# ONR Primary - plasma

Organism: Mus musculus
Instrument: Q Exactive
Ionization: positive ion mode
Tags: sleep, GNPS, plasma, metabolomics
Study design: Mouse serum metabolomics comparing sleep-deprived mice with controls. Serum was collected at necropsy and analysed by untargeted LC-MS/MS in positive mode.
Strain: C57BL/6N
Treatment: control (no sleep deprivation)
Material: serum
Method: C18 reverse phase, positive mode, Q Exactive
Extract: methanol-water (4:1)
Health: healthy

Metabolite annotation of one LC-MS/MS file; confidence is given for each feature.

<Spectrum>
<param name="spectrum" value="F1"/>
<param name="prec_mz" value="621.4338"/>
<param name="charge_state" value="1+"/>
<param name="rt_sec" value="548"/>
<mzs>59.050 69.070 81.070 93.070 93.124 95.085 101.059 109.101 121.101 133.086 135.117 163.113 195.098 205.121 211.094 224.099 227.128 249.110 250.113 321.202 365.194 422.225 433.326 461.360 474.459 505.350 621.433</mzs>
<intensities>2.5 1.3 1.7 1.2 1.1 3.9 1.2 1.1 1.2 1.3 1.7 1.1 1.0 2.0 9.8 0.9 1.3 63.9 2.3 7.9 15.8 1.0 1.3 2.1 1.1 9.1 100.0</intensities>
<label>"" "" "" "" "" "C7H11+" "" "" "" "" "" "" "" "" "C9H16NaO4+" "" "" "C12H18NaO4+" "" "" "C18H30NaO6+" "" "" "" "" "C28H50NaO6+" "C34H62NaO8+ (precursor)"</label>
</Spectrum>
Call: Ion C34H62NaO8+, likely [M+Na]+ of C34H62O8; structure open.

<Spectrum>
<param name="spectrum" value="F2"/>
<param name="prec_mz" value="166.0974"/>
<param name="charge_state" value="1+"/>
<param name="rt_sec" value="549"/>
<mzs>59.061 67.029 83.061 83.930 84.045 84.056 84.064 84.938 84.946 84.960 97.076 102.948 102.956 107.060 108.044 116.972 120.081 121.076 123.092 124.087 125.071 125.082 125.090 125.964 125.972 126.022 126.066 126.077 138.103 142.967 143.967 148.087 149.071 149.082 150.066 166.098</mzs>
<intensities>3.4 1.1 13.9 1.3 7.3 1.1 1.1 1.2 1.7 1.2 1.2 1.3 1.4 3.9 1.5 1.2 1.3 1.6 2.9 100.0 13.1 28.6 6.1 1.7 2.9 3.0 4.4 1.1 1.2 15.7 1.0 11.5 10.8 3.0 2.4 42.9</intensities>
<label>"" "" "C4H7N2+ (C4H5NO lost)" "" "C4H6NO+ (C4H6N2 lost)" "" "" "" "" "" "" "" "" "" "" "" "" "" "" "C6H10N3+ (C2H2O lost)" "C6H9N2O+ (C2H3N lost)" "" "" "" "" "" "C5H8N3O+ (C3H4 lost)" "" "" "" "" "C8H10N3+ (H2O lost)" "C8H9N2O+ (NH3 lost)" "" "" "C8H12N3O+ (precursor)"</label>
</Spectrum>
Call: Ion C8H12N3O+, likely [M+H]+ of C8H11N3O; structure open.

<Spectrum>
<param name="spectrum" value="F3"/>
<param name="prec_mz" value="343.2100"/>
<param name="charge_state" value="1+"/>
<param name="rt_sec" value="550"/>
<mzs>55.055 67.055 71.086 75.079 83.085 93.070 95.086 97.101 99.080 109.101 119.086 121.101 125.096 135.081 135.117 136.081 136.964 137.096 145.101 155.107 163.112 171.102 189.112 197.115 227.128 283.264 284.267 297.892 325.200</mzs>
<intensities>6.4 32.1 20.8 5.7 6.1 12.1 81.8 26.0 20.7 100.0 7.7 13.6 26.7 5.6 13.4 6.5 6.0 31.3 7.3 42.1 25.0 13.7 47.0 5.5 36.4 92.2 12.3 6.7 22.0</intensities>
<label>"C4H7+" "C5H7+" "C5H11+" "" "C6H11+" "C7H9+" "C7H11+" "C7H13+" "C6H11O+" "C8H13+" "C9H11+" "C9H13+" "C8H13O+" "C9H11O+" "C10H15+" "" "" "C9H13O+" "C11H13+" "C9H15O2+" "C11H15O+" "C9H15O3+" "C9H17O4+" "" "C12H19O4+" "" "" "" "C18H29O5+ (H2O lost)"</label>
</Spectrum>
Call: The ion is C18H31O6+.

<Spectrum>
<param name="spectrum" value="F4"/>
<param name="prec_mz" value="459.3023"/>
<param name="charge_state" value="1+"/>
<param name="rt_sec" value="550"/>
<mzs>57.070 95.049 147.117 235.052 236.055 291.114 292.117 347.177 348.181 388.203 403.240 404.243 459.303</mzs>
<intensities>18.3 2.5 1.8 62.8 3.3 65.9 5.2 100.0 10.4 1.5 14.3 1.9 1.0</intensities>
<label>"C4H9+" "" "" "C12H12O3P+" "" "C16H20O3P+" "" "C20H28O3P+" "" "" "C24H36O3P+ (C4H8 lost)" "" "C28H44O3P+ (precursor)"</label>
</Spectrum>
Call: Ion C28H44O3P+, likely [M+H]+ of C28H43O3P; structure open. Likely class: Benzene and substituted derivatives.
Possible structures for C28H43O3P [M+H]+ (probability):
- bis(2,4-ditert-butylphenyl) hydrogen phosphite, CC(C)(C)c1ccc(OP(O)Oc2ccc(C(C)(C)C)cc2C(C)(C)C)c(C(C)(C)C)c1: 31%
- bis(3,5-ditert-butylphenyl) hydrogen phosphite, CC(C)(C)c1cc(OP(O)Oc2cc(C(C)(C)C)cc(C(C)(C)C)c2)cc(C(C)(C)C)c1: 3%
- bis(3,4-ditert-butylphenyl) hydrogen phosphite, CC(C)(C)c1ccc(OP(O)Oc2ccc(C(C)(C)C)c(C(C)(C)C)c2)cc1C(C)(C)C: 3%
- not listed: 63%

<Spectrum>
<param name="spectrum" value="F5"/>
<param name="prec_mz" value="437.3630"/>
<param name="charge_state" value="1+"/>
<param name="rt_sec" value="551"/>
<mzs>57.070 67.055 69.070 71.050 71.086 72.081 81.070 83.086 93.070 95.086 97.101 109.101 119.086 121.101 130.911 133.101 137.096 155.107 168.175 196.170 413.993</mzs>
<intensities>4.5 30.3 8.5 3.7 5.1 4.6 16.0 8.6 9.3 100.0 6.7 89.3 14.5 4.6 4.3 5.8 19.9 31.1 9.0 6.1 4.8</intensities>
<label>"C4H9+" "C5H7+" "C5H9+" "" "C5H11+" "" "C6H9+" "C6H11+" "C7H9+" "C7H11+" "C7H13+" "C8H13+" "C9H11+" "C9H13+" "" "C10H13+" "C9H13O+" "C9H15O2+" "" "" ""</label>
</Spectrum>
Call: Ion C27H49O4+, likely [M+H]+ of C27H48O4; structure open. Likely class: Fatty Acyls.
Possible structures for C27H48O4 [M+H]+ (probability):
- CCCCCCCCC=CCCCCCCCC(=O)OC1CC(=O)OC(C(C)C)C1C (in silico): 11%
- not listed: 89%

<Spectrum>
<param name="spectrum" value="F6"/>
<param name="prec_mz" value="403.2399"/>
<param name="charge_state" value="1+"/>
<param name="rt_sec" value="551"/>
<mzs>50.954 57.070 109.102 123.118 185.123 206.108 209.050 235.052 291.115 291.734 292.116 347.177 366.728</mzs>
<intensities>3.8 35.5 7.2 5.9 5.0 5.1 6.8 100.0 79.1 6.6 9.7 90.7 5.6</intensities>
<label>"" "C4H9+" "C8H13+" "C9H15+" "" "" "" "C12H12O3P+" "C16H20O3P+" "" "" "C20H28O3P+ (C4H8 lost)" ""</label>
</Spectrum>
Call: Ion C24H36O3P+, likely [M+H]+ of C24H35O3P; structure open. Likely class: Benzene and substituted derivatives.
Possible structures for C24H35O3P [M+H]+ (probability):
- CC(C)(C)c1ccc(OP(O)Oc2ccc(C(C)(C)C)cc2C(C)(C)C)cc1: 12%
- CC(C)(C)c1ccc(OP(O)Oc2ccccc2C(C)(C)C)c(C(C)(C)C)c1: 9%
- CCCCOP(Oc1ccc(C(C)(C)C)cc1)Oc1ccc(C(C)(C)C)cc1 (in silico): 4%
- not listed: 75%

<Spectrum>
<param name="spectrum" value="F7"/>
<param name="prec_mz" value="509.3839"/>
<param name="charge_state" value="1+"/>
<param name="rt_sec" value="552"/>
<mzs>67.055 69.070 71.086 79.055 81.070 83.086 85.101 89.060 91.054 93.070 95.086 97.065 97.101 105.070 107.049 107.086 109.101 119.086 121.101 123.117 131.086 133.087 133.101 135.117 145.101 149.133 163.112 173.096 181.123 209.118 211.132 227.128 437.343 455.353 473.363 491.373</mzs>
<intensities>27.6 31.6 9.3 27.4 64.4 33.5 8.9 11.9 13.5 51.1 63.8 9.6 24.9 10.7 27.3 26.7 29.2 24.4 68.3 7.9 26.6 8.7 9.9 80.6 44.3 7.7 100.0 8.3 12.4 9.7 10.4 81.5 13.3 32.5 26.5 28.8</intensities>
<label>"C5H7+" "C5H9+" "C5H11+" "C6H7+" "C6H9+" "C6H11+" "C6H13+" "" "C7H7+" "C7H9+" "C7H11+" "C6H9O+" "C7H13+" "C8H9+" "C7H7O+" "C8H11+" "C8H13+" "C9H11+" "C9H13+" "C9H15+" "C10H11+" "" "C10H13+" "C10H15+" "C11H13+" "C11H17+" "C11H15O+" "C12H13O+" "C11H17O2+" "C12H17O3+" "C12H19O3+" "C12H19O4+" "C30H45O2+ (H8O4 lost)" "C30H47O3+ (3 H2O lost)" "C30H49O4+ (2 H2O lost)" "C30H51O5+ (H2O lost)"</label>
</Spectrum>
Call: Ion C30H53O6+, likely [M+H]+ of C30H52O6; structure open. Likely class: Fatty Acyls.

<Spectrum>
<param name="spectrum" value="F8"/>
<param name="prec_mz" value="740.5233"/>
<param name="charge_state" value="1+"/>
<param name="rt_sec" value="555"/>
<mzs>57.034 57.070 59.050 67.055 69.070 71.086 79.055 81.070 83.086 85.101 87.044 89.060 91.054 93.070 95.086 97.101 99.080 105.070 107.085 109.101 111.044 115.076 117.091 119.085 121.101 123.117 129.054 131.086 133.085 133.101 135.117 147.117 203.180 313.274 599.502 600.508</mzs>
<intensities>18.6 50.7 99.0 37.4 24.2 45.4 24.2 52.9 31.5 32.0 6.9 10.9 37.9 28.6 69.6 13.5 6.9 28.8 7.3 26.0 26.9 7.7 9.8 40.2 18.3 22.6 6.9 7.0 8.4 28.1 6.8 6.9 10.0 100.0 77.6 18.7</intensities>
<label>"C3H5O+" "C4H9+" "C3H7O+" "C5H7+" "C5H9+" "C5H11+" "C6H7+" "C6H9+" "C6H11+" "C6H13+" "C4H7O2+" "" "C7H7+" "C7H9+" "C7H11+" "C7H13+" "C6H11O+" "C8H9+" "C8H11+" "C8H13+" "C6H7O2+" "C6H11O2+" "C6H13O2+" "C9H11+" "C9H13+" "C9H15+" "C6H9O3+" "C10H11+" "" "C10H13+" "C10H15+" "C11H15+" "C15H23+" "C19H37O3+" "C39H67O4+" ""</label>
</Spectrum>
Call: Level 3: PE 36:4 | C41H74NO8P | [M+H]+.
